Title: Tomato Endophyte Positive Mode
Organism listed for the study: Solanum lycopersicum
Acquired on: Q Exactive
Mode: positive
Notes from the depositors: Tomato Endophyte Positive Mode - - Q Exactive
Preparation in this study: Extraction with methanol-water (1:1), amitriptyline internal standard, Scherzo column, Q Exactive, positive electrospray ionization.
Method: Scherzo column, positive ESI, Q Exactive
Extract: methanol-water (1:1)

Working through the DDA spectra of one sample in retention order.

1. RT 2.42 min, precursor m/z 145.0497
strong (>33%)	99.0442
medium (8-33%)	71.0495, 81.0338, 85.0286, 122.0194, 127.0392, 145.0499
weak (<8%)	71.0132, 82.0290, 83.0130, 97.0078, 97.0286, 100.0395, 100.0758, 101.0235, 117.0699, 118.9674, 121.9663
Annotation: Ion formula C6H9O4+; adduct and structure open.
Assigned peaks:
- m/z 71.0495 C4H7O+ (loss of C2H2O3)
- m/z 81.0338 C5H5O+ (loss of CH2O2 + H2O)
- m/z 85.0286 C4H5O2+ (loss of C2H4O2)
- m/z 99.0442 C5H7O2+ (loss of CH2O2)
- m/z 127.0392 C6H7O3+ (loss of H2O)
- m/z 145.0499 C6H9O4+ (precursor)

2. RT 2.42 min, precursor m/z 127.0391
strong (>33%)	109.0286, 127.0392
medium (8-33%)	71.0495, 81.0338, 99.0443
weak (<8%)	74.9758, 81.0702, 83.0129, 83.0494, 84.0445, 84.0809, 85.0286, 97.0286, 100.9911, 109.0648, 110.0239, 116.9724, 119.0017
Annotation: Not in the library, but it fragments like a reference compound (Cc1cc(O)c(C)o1) offset by +13.9793 = +O -H2. Formula C6H6O3, [M+H]+. The scaffold is a hypothesis. Possibly an in-source product of 1.
Assigned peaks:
- m/z 71.0495 C4H7O+ (loss of C2O2)
- m/z 81.0338 C5H5O+ (loss of CH2O2)
- m/z 83.0129 C4H3O2+ (loss of C2H4O)
- m/z 85.0286 C4H5O2+ (loss of C2H2O)
- m/z 99.0443 C5H7O2+ (loss of CO)
- m/z 109.0286 C6H5O2+ (loss of H2O)
- m/z 127.0392 C6H7O3+ (precursor)

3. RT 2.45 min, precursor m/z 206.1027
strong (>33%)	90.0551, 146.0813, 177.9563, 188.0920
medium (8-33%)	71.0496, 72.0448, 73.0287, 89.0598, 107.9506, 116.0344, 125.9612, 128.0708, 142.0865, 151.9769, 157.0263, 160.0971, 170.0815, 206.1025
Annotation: Likely formula C8H15NO5 ([M+H]+, ion C8H16NO5+).
Possible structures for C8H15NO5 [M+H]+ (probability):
- 3-[(2,3-dihydroxy-3-methylbutanoyl)amino]propanoic acid, CC(C)(O)C(O)C(=O)NCCC(=O)O: 10%
- not listed: 90%
Assigned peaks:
- m/z 71.0496 C4H7O+
- m/z 72.0448 C3H6NO+
- m/z 73.0287 C3H5O2+
- m/z 89.0598 C4H9O2+
- m/z 90.0551 C3H8NO2+
- m/z 116.0344 C4H6NO3+ (loss of C4H10O2)
- m/z 128.0708 C6H10NO2+ (loss of C2H6O3)
- m/z 142.0865 C7H12NO2+ (loss of CH2O2 + H2O)
- m/z 146.0813 C6H12NO3+ (loss of C2H4O2)
- m/z 160.0971 C7H14NO3+ (loss of CH2O2)
- m/z 170.0815 C8H12NO3+ (loss of 2 H2O)
- m/z 188.0920 C8H14NO4+ (loss of H2O)
- m/z 206.1025 C8H16NO5+ (precursor)

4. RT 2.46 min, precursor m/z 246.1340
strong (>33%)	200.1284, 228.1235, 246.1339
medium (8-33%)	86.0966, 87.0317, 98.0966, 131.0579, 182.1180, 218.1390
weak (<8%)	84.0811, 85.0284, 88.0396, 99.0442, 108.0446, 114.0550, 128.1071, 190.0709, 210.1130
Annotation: Ion formula C11H20NO5+; adduct and structure open. Class: Carboxylic acids and derivatives.
Assigned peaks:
- m/z 84.0811 C5H10N+
- m/z 85.0284 C4H5O2+
- m/z 86.0966 C5H12N+
- m/z 88.0396 C3H6NO2+
- m/z 98.0966 C6H12N+
- m/z 108.0446 C6H6NO+
- m/z 114.0550 C5H8NO2+
- m/z 128.1071 C7H14NO+
- m/z 182.1180 C10H16NO2+ (loss of CH2O2 + H2O)
- m/z 200.1284 C10H18NO3+ (loss of CH2O2)
- m/z 218.1390 C10H20NO4+ (loss of CO)
- m/z 228.1235 C11H18NO4+ (loss of H2O)
- m/z 246.1339 C11H20NO5+ (precursor)

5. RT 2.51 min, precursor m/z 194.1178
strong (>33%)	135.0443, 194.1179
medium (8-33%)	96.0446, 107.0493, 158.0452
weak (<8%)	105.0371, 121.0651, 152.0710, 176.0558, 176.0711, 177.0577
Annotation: Ion formula C11H16NO2+; adduct and structure open.
Possible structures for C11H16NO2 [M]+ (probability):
- (4-carboxyphenyl)methyl-trimethylazanium, C[N+](C)(C)Cc1ccc(C(=O)O)cc1: 30%
- not listed: 70%
Assigned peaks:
- m/z 96.0446 C5H6NO+ (loss of C6H10O)
- m/z 107.0493 C7H7O+ (loss of C4H9NO)
- m/z 135.0443 C8H7O2+ (loss of C3H9N)
- m/z 194.1179 C11H16NO2+ (precursor)

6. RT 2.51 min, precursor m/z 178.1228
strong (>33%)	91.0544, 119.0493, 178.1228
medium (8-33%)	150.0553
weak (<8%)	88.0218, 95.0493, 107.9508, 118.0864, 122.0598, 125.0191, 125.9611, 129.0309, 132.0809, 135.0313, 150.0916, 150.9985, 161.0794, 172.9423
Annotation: Ion formula C11H16NO+; adduct and structure open.
Possible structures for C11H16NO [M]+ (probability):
- [(E)-2-(4-hydroxyphenyl)ethenyl]-trimethylazanium, C[N+](C)(C)C=Cc1ccc(O)cc1: 12%
- trimethyl(phenacyl)azanium, C[N+](C)(C)CC(=O)c1ccccc1: 10%
- trimethyl-(4-methylbenzoyl)azanium, Cc1ccc(C(=O)[N+](C)(C)C)cc1: 6%
- (2-formylphenyl)methyl-trimethylazanium, C[N+](C)(C)Cc1ccccc1C=O: 5%
- not listed: 67%
Assigned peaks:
- m/z 91.0544 C7H7+ (loss of C4H9NO)
- m/z 119.0493 C8H7O+ (loss of C3H9N)
- m/z 178.1228 C11H16NO+ (precursor)

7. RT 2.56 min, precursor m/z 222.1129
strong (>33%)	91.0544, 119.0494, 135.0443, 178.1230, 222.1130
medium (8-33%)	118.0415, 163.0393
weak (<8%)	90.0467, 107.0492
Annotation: Ion formula C12H16NO3+; adduct and structure open.
Assigned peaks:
- m/z 91.0544 C7H7+
- m/z 107.0492 C7H7O+
- m/z 118.0415 C8H6O+•
- m/z 119.0494 C8H7O+
- m/z 135.0443 C8H7O2+ (loss of C4H9NO)
- m/z 163.0393 C9H7O3+ (loss of C3H9N)
- m/z 178.1230 C11H16NO+ (loss of CO2)
- m/z 222.1130 C12H16NO3+ (precursor)

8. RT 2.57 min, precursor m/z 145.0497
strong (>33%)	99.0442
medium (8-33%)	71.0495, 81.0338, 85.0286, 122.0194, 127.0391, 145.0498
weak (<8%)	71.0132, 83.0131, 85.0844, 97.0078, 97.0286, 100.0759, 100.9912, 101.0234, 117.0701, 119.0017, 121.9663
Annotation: Ion formula C6H9O4+; adduct and structure open.
Assigned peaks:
- m/z 71.0495 C4H7O+ (loss of C2H2O3)
- m/z 81.0338 C5H5O+ (loss of CH2O2 + H2O)
- m/z 85.0286 C4H5O2+ (loss of C2H4O2)
- m/z 99.0442 C5H7O2+ (loss of CH2O2)
- m/z 127.0391 C6H7O3+ (loss of H2O)
- m/z 145.0498 C6H9O4+ (precursor)

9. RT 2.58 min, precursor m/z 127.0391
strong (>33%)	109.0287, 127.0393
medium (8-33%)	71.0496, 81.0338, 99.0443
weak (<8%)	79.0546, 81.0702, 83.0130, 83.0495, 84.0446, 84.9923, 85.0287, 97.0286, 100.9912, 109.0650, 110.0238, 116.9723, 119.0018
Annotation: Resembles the [M+H]+ spectrum of a known compound (Cc1cc(O)c(C)o1, m/z 113.0597); the precursor differs by +O -H2. Likely C6H6O3, observed as [M+H]+. The link is tentative. Possibly an in-source product of 8.
Assigned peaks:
- m/z 71.0496 C4H7O+ (loss of C2O2)
- m/z 81.0338 C5H5O+ (loss of CH2O2)
- m/z 83.0130 C4H3O2+ (loss of C2H4O)
- m/z 84.9923 C3HO3+ (loss of C3H6)
- m/z 85.0287 C4H5O2+ (loss of C2H2O)
- m/z 99.0443 C5H7O2+ (loss of CO)
- m/z 109.0287 C6H5O2+ (loss of H2O)
- m/z 127.0393 C6H7O3+ (precursor)

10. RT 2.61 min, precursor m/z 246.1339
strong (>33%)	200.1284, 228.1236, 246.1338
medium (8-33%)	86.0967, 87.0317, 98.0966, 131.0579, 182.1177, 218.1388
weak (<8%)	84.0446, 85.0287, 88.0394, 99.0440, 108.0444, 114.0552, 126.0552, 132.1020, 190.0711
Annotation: Ion formula C11H20NO5+; adduct and structure open. Class: Carboxylic acids and derivatives.
Assigned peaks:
- m/z 84.0446 C4H6NO+
- m/z 85.0287 C4H5O2+
- m/z 86.0967 C5H12N+
- m/z 88.0394 C3H6NO2+
- m/z 98.0966 C6H12N+
- m/z 99.0440 C5H7O2+
- m/z 108.0444 C6H6NO+
- m/z 114.0552 C5H8NO2+
- m/z 126.0552 C6H8NO2+
- m/z 132.1020 C6H14NO2+
- m/z 182.1177 C10H16NO2+ (loss of CH2O2 + H2O)
- m/z 190.0711 C7H12NO5+ (loss of C4H8)
- m/z 200.1284 C10H18NO3+ (loss of CH2O2)
- m/z 218.1388 C10H20NO4+ (loss of CO)
- m/z 228.1236 C11H18NO4+ (loss of H2O)
- m/z 246.1338 C11H20NO5+ (precursor)

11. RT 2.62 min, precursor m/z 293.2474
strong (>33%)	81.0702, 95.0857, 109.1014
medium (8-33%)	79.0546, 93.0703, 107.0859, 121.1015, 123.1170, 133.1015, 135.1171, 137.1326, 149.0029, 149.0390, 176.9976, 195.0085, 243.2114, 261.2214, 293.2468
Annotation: Likely formula C19H32O2 ([M+H]+, ion C19H33O2+). Class: Fatty Acyls.
Assigned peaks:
- m/z 79.0546 C6H7+
- m/z 81.0702 C6H9+
- m/z 93.0703 C7H9+
- m/z 95.0857 C7H11+
- m/z 107.0859 C8H11+
- m/z 109.1014 C8H13+
- m/z 121.1015 C9H13+
- m/z 123.1170 C9H15+
- m/z 133.1015 C10H13+
- m/z 135.1171 C10H15+
- m/z 137.1326 C10H17+
- m/z 243.2114 C18H27+ (loss of CH6O2)
- m/z 261.2214 C18H29O+ (loss of CH4O)
- m/z 293.2468 C19H33O2+ (precursor)

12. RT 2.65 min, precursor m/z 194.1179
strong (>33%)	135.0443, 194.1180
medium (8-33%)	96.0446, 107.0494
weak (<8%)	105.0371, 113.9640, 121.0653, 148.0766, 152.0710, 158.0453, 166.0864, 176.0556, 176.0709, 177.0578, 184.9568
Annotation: Ion formula C11H16NO2+; adduct and structure open.
Possible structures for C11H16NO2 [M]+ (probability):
- (4-carboxyphenyl)methyl-trimethylazanium, C[N+](C)(C)Cc1ccc(C(=O)O)cc1: 30%
- not listed: 70%
Assigned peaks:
- m/z 96.0446 C5H6NO+ (loss of C6H10O)
- m/z 107.0494 C7H7O+ (loss of C4H9NO)
- m/z 135.0443 C8H7O2+ (loss of C3H9N)
- m/z 194.1180 C11H16NO2+ (precursor)

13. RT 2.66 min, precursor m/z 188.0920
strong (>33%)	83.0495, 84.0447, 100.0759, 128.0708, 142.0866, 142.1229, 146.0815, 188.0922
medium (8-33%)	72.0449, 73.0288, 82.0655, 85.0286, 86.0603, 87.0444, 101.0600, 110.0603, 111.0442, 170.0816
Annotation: Ion formula C8H14NO4+; adduct and structure open.
Assigned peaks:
- m/z 72.0449 C3H6NO+
- m/z 73.0288 C3H5O2+
- m/z 82.0655 C5H8N+
- m/z 83.0495 C5H7O+
- m/z 84.0447 C4H6NO+
- m/z 85.0286 C4H5O2+
- m/z 86.0603 C4H8NO+
- m/z 87.0444 C4H7O2+
- m/z 100.0759 C5H10NO+ (loss of C3H4O3)
- m/z 101.0600 C5H9O2+ (loss of C3H5NO2)
- m/z 110.0603 C6H8NO+ (loss of C2H6O3)
- m/z 111.0442 C6H7O2+ (loss of C2H7NO2)
- m/z 128.0708 C6H10NO2+ (loss of C2H4O2)
- m/z 142.0866 C7H12NO2+ (loss of CH2O2)
- m/z 146.0815 C6H12NO3+ (loss of C2H2O)
- m/z 170.0816 C8H12NO3+ (loss of H2O)
- m/z 188.0922 C8H14NO4+ (precursor)

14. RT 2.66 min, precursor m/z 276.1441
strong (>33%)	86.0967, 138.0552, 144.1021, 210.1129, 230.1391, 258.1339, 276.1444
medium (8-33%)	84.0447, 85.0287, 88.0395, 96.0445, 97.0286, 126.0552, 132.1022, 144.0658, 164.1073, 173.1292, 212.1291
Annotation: Ion formula C12H22NO6+; adduct and structure open.
Possible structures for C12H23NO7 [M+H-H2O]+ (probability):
- CC(C)CC(NC(C=O)C(O)C(O)C(O)CO)C(=O)O: 24%
- CC(C)CC(NCC(=O)C(O)C(O)C(O)CO)C(=O)O: 6%
- not listed: 70%
Assigned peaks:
- m/z 84.0447 C4H6NO+
- m/z 85.0287 C4H5O2+
- m/z 86.0967 C5H12N+
- m/z 88.0395 C3H6NO2+
- m/z 96.0445 C5H6NO+
- m/z 97.0286 C5H5O2+
- m/z 126.0552 C6H8NO2+
- m/z 132.1022 C6H14NO2+
- m/z 138.0552 C7H8NO2+
- m/z 144.0658 C6H10NO3+
- m/z 144.1021 C7H14NO2+
- m/z 164.1073 C10H14NO+
- m/z 210.1129 C11H16NO3+ (loss of CH6O3)
- m/z 212.1291 C11H18NO3+ (loss of CH2O2 + H2O)
- m/z 230.1391 C11H20NO4+ (loss of CH2O2)
- m/z 258.1339 C12H20NO5+ (loss of H2O)
- m/z 276.1444 C12H22NO6+ (precursor)

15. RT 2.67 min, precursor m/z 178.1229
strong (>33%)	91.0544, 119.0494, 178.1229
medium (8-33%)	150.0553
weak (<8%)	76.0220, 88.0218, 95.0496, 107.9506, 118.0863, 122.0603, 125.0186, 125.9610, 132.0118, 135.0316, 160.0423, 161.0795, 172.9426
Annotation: Ion formula C11H16NO+; adduct and structure open.
Possible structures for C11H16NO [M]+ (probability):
- [(E)-2-(4-hydroxyphenyl)ethenyl]-trimethylazanium, C[N+](C)(C)C=Cc1ccc(O)cc1: 12%
- trimethyl(phenacyl)azanium, C[N+](C)(C)CC(=O)c1ccccc1: 10%
- trimethyl-(4-methylbenzoyl)azanium, Cc1ccc(C(=O)[N+](C)(C)C)cc1: 6%
- (2-formylphenyl)methyl-trimethylazanium, C[N+](C)(C)Cc1ccccc1C=O: 5%
- not listed: 67%
Assigned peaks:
- m/z 91.0544 C7H7+ (loss of C4H9NO)
- m/z 119.0494 C8H7O+ (loss of C3H9N)
- m/z 178.1229 C11H16NO+ (precursor)

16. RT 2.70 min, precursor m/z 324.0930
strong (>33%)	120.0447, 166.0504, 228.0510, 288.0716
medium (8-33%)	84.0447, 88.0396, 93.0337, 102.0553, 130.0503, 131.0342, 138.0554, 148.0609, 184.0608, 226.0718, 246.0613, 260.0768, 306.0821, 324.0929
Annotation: Ion formula C11H18NO10+; adduct and structure open.
Assigned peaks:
- m/z 84.0447 C4H6NO+
- m/z 88.0396 C3H6NO2+
- m/z 93.0337 C6H5O+
- m/z 102.0553 C4H8NO2+
- m/z 120.0447 C7H6NO+
- m/z 130.0503 C5H8NO3+
- m/z 131.0342 C5H7O4+
- m/z 138.0554 C7H8NO2+
- m/z 148.0609 C5H10NO4+
- m/z 166.0504 C8H8NO3+
- m/z 184.0608 C8H10NO4+
- m/z 226.0718 C10H12NO5+ (loss of CH6O5)
- m/z 228.0510 C9H10NO6+ (loss of C2H8O4)
- m/z 246.0613 C9H12NO7+ (loss of C2H6O3)
- m/z 260.0768 C10H14NO7+ (loss of CH2O2 + H2O)
- m/z 288.0716 C11H14NO8+ (loss of 2 H2O)
- m/z 306.0821 C11H16NO9+ (loss of H2O)
- m/z 324.0929 C11H18NO10+ (precursor)

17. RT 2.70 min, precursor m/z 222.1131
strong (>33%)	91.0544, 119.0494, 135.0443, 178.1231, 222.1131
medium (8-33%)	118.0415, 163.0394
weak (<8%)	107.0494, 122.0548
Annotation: Ion formula C12H16NO3+; adduct and structure open.
Assigned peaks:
- m/z 91.0544 C7H7+
- m/z 107.0494 C7H7O+
- m/z 118.0415 C8H6O+•
- m/z 119.0494 C8H7O+
- m/z 135.0443 C8H7O2+ (loss of C4H9NO)
- m/z 163.0394 C9H7O3+ (loss of C3H9N)
- m/z 178.1231 C11H16NO+ (loss of CO2)
- m/z 222.1131 C12H16NO3+ (precursor)

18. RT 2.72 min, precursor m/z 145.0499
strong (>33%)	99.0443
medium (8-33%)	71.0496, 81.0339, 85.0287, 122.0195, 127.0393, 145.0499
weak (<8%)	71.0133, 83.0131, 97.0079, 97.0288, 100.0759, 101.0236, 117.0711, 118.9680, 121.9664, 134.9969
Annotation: Ion formula C6H9O4+; adduct and structure open.
Assigned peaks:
- m/z 71.0496 C4H7O+ (loss of C2H2O3)
- m/z 81.0339 C5H5O+ (loss of CH2O2 + H2O)
- m/z 83.0131 C4H3O2+ (loss of C2H6O2)
- m/z 85.0287 C4H5O2+ (loss of C2H4O2)
- m/z 99.0443 C5H7O2+ (loss of CH2O2)
- m/z 127.0393 C6H7O3+ (loss of H2O)
- m/z 145.0499 C6H9O4+ (precursor)

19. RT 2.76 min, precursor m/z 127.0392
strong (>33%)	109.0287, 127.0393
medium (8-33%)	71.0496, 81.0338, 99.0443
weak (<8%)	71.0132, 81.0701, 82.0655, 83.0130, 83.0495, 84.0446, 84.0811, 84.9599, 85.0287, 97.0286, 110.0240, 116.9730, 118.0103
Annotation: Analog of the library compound (Cc1cc(O)c(C)o1); mass difference +13.9793, +O -H2. Ion C6H7O3+, neutral C6H6O3. Probably CH2 oxidized to a carbonyl; the site is not known. The link is tentative. Possibly an in-source product of 18.
Assigned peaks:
- m/z 71.0132 C3H3O2+ (loss of C3H4O)
- m/z 71.0496 C4H7O+ (loss of C2O2)
- m/z 81.0338 C5H5O+ (loss of CH2O2)
- m/z 83.0130 C4H3O2+ (loss of C2H4O)
- m/z 85.0287 C4H5O2+ (loss of C2H2O)
- m/z 99.0443 C5H7O2+ (loss of CO)
- m/z 109.0287 C6H5O2+ (loss of H2O)
- m/z 127.0393 C6H7O3+ (precursor)

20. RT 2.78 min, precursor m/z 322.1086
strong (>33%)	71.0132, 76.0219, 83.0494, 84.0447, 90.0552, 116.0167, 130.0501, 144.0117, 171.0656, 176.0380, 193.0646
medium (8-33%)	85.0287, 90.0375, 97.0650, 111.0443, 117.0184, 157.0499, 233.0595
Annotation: Likely formula C11H19N3O6S ([M+H]+, ion C11H20N3O6S+). Class: Carboxylic acids and derivatives.
Possible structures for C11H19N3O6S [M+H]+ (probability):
- COC(=O)CNC(=O)C(CS)NC(=O)CCC(N)C(=O)O: 44%
- not listed: 56%
Assigned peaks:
- m/z 71.0132 C3H3O2+
- m/z 76.0219 C2H6NS+
- m/z 83.0494 C5H7O+
- m/z 84.0447 C4H6NO+
- m/z 85.0287 C4H5O2+
- m/z 90.0375 C3H8NS+
- m/z 90.0552 C3H8NO2+
- m/z 97.0650 C6H9O+
- m/z 111.0443 C6H7O2+
- m/z 116.0167 C4H6NOS+
- m/z 117.0184 C4H5O4+
- m/z 130.0501 C5H8NO3+
- m/z 144.0117 C5H6NO2S+
- m/z 157.0499 C7H9O4+
- m/z 171.0656 C8H11O4+
- m/z 176.0380 C6H10NO3S+
- m/z 193.0646 C6H13N2O3S+
- m/z 233.0595 C8H13N2O4S+ (loss of C3H7NO2)

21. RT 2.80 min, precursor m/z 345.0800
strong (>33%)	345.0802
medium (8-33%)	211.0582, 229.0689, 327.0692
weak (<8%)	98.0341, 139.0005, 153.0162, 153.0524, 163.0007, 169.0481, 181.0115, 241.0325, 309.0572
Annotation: Ion formula C12H18NaO10+; adduct and structure open.
Assigned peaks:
- m/z 139.0005 C4H4NaO4+
- m/z 153.0162 C5H6NaO4+
- m/z 153.0524 C6H10NaO3+
- m/z 211.0582 C8H12NaO5+
- m/z 229.0689 C8H14NaO6+
- m/z 327.0692 C12H16NaO9+ (loss of H2O)
- m/z 345.0802 C12H18NaO10+ (precursor)

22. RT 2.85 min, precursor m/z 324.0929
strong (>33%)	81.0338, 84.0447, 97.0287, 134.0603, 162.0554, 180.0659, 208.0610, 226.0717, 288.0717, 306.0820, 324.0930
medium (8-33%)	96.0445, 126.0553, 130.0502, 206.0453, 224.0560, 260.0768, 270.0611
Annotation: Likely formula C11H17NO10 ([M+H]+, ion C11H18NO10+). Class: Carboxylic acids and derivatives.
Possible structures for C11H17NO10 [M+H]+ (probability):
- O=C(O)CCC(NC(=O)C1OC(O)C(O)C(O)C1O)C(=O)O (in silico): 12%
- O=C(O)C(CCNC(=O)C1OC(O)C(O)C(O)C1O)C(=O)O: 6%
- not listed: 82%
Assigned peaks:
- m/z 81.0338 C5H5O+
- m/z 84.0447 C4H6NO+
- m/z 96.0445 C5H6NO+
- m/z 97.0287 C5H5O2+
- m/z 126.0553 C6H8NO2+
- m/z 130.0502 C5H8NO3+
- m/z 134.0603 C8H8NO+
- m/z 162.0554 C9H8NO2+
- m/z 180.0659 C9H10NO3+
- m/z 206.0453 C10H8NO4+
- m/z 208.0610 C10H10NO4+
- m/z 224.0560 C10H10NO5+
- m/z 226.0717 C10H12NO5+ (loss of CH6O5)
- m/z 260.0768 C10H14NO7+ (loss of CH2O2 + H2O)
- m/z 270.0611 C11H12NO7+ (loss of 3 H2O)
- m/z 288.0717 C11H14NO8+ (loss of 2 H2O)
- m/z 306.0820 C11H16NO9+ (loss of H2O)
- m/z 324.0930 C11H18NO10+ (precursor)

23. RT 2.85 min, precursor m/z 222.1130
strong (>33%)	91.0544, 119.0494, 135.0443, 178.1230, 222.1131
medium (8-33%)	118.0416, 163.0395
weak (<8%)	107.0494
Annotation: Ion formula C12H16NO3+; adduct and structure open.
Assigned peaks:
- m/z 91.0544 C7H7+
- m/z 107.0494 C7H7O+
- m/z 118.0416 C8H6O+•
- m/z 119.0494 C8H7O+
- m/z 135.0443 C8H7O2+ (loss of C4H9NO)
- m/z 163.0395 C9H7O3+ (loss of C3H9N)
- m/z 178.1230 C11H16NO+ (loss of CO2)
- m/z 222.1131 C12H16NO3+ (precursor)

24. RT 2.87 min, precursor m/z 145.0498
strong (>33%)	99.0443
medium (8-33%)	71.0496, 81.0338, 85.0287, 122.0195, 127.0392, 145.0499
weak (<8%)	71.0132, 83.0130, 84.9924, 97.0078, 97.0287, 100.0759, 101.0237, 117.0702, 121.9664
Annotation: Ion formula C6H9O4+; adduct and structure open.
Assigned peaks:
- m/z 71.0496 C4H7O+ (loss of C2H2O3)
- m/z 81.0338 C5H5O+ (loss of CH2O2 + H2O)
- m/z 85.0287 C4H5O2+ (loss of C2H4O2)
- m/z 99.0443 C5H7O2+ (loss of CH2O2)
- m/z 127.0392 C6H7O3+ (loss of H2O)
- m/z 145.0499 C6H9O4+ (precursor)

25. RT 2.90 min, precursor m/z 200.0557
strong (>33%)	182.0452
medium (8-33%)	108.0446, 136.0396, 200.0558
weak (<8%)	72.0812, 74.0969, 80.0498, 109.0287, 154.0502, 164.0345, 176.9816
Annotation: Likely formula C8H9NO5 ([M+H]+, ion C8H10NO5+).
Possible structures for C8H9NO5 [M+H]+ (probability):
- 3-hydroxy-4,5-bis(hydroxymethyl)pyridine-2-carboxylic acid, O=C(O)c1ncc(CO)c(CO)c1O: 14%
- not listed: 86%
Assigned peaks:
- m/z 80.0498 C5H6N+
- m/z 108.0446 C6H6NO+ (loss of C2H4O4)
- m/z 136.0396 C7H6NO2+ (loss of CH2O2 + H2O)
- m/z 154.0502 C7H8NO3+ (loss of CH2O2)
- m/z 164.0345 C8H6NO3+ (loss of 2 H2O)
- m/z 182.0452 C8H8NO4+ (loss of H2O)
- m/z 200.0558 C8H10NO5+ (precursor)

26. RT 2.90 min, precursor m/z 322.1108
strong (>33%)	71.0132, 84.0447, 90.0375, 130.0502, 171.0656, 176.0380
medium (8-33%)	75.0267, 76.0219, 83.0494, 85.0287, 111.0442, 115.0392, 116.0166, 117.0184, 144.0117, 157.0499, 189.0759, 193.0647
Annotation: Formula only (level 4): C16H19NO4S, [M+H]+.
Assigned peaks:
- m/z 71.0132 C3H3O2+
- m/z 75.0267 C3H7S+
- m/z 76.0219 C2H6NS+
- m/z 83.0494 C5H7O+
- m/z 84.0447 C4H6NO+
- m/z 85.0287 C4H5O2+
- m/z 90.0375 C3H8NS+
- m/z 111.0442 C6H7O2+
- m/z 115.0392 C5H7O3+
- m/z 116.0166 C4H6NOS+
- m/z 117.0184 C4H5O4+
- m/z 130.0502 C5H8NO3+
- m/z 144.0117 C5H6NO2S+
- m/z 157.0499 C7H9O4+
- m/z 171.0656 C8H11O4+
- m/z 176.0380 C6H10NO3S+
- m/z 193.0647 C14H9O+

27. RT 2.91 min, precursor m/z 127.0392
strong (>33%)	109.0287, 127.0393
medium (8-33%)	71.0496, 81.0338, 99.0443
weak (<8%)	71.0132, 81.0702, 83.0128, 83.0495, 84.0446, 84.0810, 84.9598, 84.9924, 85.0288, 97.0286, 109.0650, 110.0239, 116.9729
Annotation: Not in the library, but it fragments like a known compound (Cc1cc(O)c(C)o1) offset by +13.9793 = +O -H2. Likely C6H6O3, observed as [M+H]+. Most simply CH2 oxidized to a carbonyl, position undetermined. The scaffold is a hypothesis. Co-elutes with 24, which gives this ion as a fragment: possibly formed in the source.
Assigned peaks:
- m/z 71.0132 C3H3O2+ (loss of C3H4O)
- m/z 71.0496 C4H7O+ (loss of C2O2)
- m/z 81.0338 C5H5O+ (loss of CH2O2)
- m/z 83.0128 C4H3O2+ (loss of C2H4O)
- m/z 84.9924 C3HO3+ (loss of C3H6)
- m/z 85.0288 C4H5O2+ (loss of C2H2O)
- m/z 99.0443 C5H7O2+ (loss of CO)
- m/z 109.0287 C6H5O2+ (loss of H2O)
- m/z 127.0393 C6H7O3+ (precursor)

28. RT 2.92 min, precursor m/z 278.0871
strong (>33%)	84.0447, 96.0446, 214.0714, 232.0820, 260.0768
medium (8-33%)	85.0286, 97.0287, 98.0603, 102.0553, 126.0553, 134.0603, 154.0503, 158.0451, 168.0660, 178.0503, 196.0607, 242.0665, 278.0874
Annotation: Ion formula probably C10H16NO8+.
Assigned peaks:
- m/z 84.0447 C4H6NO+
- m/z 85.0286 C4H5O2+
- m/z 96.0446 C5H6NO+
- m/z 97.0287 C5H5O2+
- m/z 98.0603 C5H8NO+
- m/z 102.0553 C4H8NO2+
- m/z 126.0553 C6H8NO2+
- m/z 134.0603 C8H8NO+
- m/z 154.0503 C7H8NO3+
- m/z 158.0451 C6H8NO4+
- m/z 168.0660 C8H10NO3+
- m/z 178.0503 C9H8NO3+
- m/z 196.0607 C9H10NO4+ (loss of CH6O4)
- m/z 214.0714 C9H12NO5+ (loss of CH2O2 + H2O)
- m/z 232.0820 C9H14NO6+ (loss of CH2O2)
- m/z 242.0665 C10H12NO6+ (loss of 2 H2O)
- m/z 260.0768 C10H14NO7+ (loss of H2O)
- m/z 278.0874 C10H16NO8+ (precursor)

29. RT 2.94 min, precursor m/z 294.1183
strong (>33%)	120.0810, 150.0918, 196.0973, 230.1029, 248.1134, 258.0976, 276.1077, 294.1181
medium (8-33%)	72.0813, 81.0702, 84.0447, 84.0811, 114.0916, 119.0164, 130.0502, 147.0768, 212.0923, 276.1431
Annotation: Likely formula C11H19NO8 ([M+H]+, ion C11H20NO8+). Class: Carboxylic acids and derivatives.
Possible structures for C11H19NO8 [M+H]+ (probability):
- CC(C)C(NC(=O)C1OC(O)C(O)C(O)C1O)C(=O)O (in silico): 17%
- CC(C)C(NC(=O)C(O)C(O)C(O)C(O)C=O)C(=O)O (in silico): 3%
- not listed: 80%
Assigned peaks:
- m/z 72.0813 C4H10N+
- m/z 81.0702 C6H9+
- m/z 84.0447 C4H6NO+
- m/z 84.0811 C5H10N+
- m/z 114.0916 C6H12NO+
- m/z 120.0810 C8H10N+
- m/z 130.0502 C5H8NO3+
- m/z 150.0918 C9H12NO+
- m/z 196.0973 C10H14NO3+ (loss of CH6O5)
- m/z 212.0923 C10H14NO4+ (loss of CH6O4)
- m/z 230.1029 C10H16NO5+ (loss of CH2O2 + H2O)
- m/z 248.1134 C10H18NO6+ (loss of CH2O2)
- m/z 258.0976 C11H16NO6+ (loss of 2 H2O)
- m/z 276.1077 C11H18NO7+ (loss of H2O)
- m/z 294.1181 C11H20NO8+ (precursor)
